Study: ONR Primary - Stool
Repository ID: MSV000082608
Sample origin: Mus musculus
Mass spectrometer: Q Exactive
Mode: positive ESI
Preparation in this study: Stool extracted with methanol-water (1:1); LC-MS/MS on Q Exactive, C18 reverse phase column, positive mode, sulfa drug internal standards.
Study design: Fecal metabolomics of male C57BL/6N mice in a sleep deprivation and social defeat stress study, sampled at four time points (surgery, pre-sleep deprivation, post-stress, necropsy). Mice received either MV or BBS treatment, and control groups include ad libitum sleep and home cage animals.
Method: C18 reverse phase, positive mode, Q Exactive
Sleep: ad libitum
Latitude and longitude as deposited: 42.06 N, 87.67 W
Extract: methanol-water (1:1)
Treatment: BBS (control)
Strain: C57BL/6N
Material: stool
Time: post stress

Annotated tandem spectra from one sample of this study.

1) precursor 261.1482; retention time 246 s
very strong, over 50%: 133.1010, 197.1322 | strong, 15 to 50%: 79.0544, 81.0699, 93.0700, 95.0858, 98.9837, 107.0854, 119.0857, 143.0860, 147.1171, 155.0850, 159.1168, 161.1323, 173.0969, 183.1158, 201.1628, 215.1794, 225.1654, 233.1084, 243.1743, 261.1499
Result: The ion is C16H21O3+. (p = 0.99).
Peak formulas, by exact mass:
79.0544 C6H7+
81.0699 C6H9+
93.0700 C7H9+
95.0858 C7H11+
107.0854 C8H11+
119.0857 C9H11+
133.1010 C10H13+
143.0860 C11H11+
147.1171 C11H15+
155.0850 C12H11+
159.1168 C12H15+
161.1323 C12H17+
173.0969 C12H13O+ (C4H8O2 lost)
183.1158 C14H15+ (C2H6O3 lost)
197.1322 C15H17+ (CH2O2 + H2O lost)
261.1499 precursor

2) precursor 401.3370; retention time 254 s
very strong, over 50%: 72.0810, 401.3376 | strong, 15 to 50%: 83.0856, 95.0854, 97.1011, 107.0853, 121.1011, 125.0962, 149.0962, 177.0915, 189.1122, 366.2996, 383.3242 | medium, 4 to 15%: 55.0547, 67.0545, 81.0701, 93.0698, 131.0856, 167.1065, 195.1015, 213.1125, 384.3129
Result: Best ion formula, uncertain: C22H45N2O4+. (p = 0.53).
Peak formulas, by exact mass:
55.0547 C4H7+
67.0545 C5H7+
72.0810 C4H10N+
81.0701 C6H9+
83.0856 C6H11+
93.0698 C7H9+
95.0854 C7H11+
97.1011 C7H13+
107.0853 C8H11+
121.1011 C9H13+
125.0962 C8H13O+
131.0856 C10H11+
149.0962 C10H13O+
167.1065 C10H15O2+
177.0915 C11H13O2+
189.1122 C9H17O4+
195.1015 C11H15O3+
213.1125 C11H17O4+
366.2996 C22H40NO3+ (H2O + NH3 lost)
401.3376 precursor

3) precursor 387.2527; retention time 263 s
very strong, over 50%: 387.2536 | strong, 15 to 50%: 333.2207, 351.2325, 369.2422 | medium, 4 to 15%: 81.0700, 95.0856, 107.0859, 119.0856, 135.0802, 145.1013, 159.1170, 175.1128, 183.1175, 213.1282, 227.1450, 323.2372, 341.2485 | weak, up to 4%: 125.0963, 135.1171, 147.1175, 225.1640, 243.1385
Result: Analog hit: 12-Ketolithocholic acid | CC(CCC(=O)O)C1CCC2C3CCC4CC(O)CCC4(C)C3CC(=O)C12C | [M+H-H2O]+ | delta +13.9793 | +O -H2. Ion formula C24H35O4+. The scaffold is a hypothesis.
Peak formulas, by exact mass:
81.0700 C6H9+
95.0856 C7H11+
107.0859 C8H11+
119.0856 C9H11+
125.0963 C8H13O+
135.0802 C9H11O+
145.1013 C11H13+
147.1175 C11H15+
159.1170 C12H15+
213.1282 C15H17O+
243.1385 C16H19O2+
323.2372 C23H31O+ (CH2O2 + H2O lost)
333.2207 C24H29O+ (3 H2O lost)
341.2485 C23H33O2+ (CH2O2 lost)
351.2325 C24H31O2+ (2 H2O lost)
369.2422 C24H33O3+ (H2O lost)
387.2536 precursor
